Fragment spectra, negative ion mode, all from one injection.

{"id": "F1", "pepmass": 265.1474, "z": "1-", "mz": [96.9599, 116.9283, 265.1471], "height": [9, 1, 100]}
[M-H]- of C12H26O4S: Dodecyl sulfate, CCCCCCCCCCCCOS(=O)(=O)O, or an isomer much like it. Class: Organic sulfuric acids and derivatives. Confidence 0.91. Elutes at 6.5 min. Energy setting: 30.
Assigned peaks: 96.9599: HO4S-; 265.1471: C12H25O4S- (precursor)
Ranked candidates for C12H26O4S [M-H]-: Dodecyl sulfate, CCCCCCCCCCCCOS(=O)(=O)O (91%); something else (9%)

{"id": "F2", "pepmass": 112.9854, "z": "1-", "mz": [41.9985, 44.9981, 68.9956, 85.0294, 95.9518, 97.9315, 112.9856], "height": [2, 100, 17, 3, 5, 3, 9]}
Ion formula C2H2NaO4-; adduct and structure open. This ion alone may not settle the call. Confidence 0.92. Elutes at 6.5 min. Energy setting: 30.
Assigned peaks: 44.9981: CHO2- (CHNaO2 lost); 68.9956: CH2NaO2- (CO2 lost); 112.9856: C2H2NaO4- (precursor)

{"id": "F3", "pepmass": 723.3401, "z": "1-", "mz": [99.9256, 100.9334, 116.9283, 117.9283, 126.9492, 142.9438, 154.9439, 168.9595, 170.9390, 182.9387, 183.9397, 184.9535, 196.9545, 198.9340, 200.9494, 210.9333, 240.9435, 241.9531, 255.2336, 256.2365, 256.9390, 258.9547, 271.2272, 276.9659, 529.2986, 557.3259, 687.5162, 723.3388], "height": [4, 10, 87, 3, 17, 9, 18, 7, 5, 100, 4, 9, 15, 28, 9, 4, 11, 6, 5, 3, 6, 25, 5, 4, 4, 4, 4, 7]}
Not annotated. Elutes at 6.5 min. Energy setting: 30.

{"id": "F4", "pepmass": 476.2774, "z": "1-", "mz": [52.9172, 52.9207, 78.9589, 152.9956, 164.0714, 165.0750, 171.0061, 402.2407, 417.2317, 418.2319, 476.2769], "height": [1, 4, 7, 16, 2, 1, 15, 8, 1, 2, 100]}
Ion formula C23H43NO7P-; adduct and structure open. Class: Glycerophospholipids. Confidence 0.91. Elutes at 6.5 min. Energy setting: 30.
Assigned peaks: 78.9589: O3P-; 152.9956: C3H6O5P-; 164.0714: C9H10NO2-; 171.0061: C3H8O6P-; 402.2407: C20H37NO5P- (C3H6O2 lost); 476.2769: C23H43NO7P- (precursor)

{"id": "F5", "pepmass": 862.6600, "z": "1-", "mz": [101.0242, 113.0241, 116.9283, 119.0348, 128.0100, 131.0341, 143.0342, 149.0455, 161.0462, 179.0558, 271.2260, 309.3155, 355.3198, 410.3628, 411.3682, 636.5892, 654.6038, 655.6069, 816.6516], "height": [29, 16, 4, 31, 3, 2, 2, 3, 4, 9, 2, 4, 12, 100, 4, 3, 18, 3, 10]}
Ion formula C47H92NO12-; adduct and structure open. Confidence 0.98. Elutes at 6.5 min. Energy setting: 30.
Assigned peaks: 101.0242: C4H5O3-; 113.0241: C5H5O3-; 119.0348: C4H7O4-; 161.0462: C6H9O5-; 179.0558: C6H11O6-; 410.3628: C25H48NO3-; 654.6038: C40H80NO5-

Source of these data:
Organism or sample type: Mus musculus
Acquired on: Thermo Orbitrap Exploris 120
Study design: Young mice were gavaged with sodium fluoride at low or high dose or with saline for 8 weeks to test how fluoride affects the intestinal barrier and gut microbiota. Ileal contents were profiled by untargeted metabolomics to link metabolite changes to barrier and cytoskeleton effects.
Time: 8 weeks
Material: ileal contents
Dose: 0 mg/kg
Treatment: saline control (gavage)
Strain: C57BL/6J
Extract: 80% methanol-water
Dataset: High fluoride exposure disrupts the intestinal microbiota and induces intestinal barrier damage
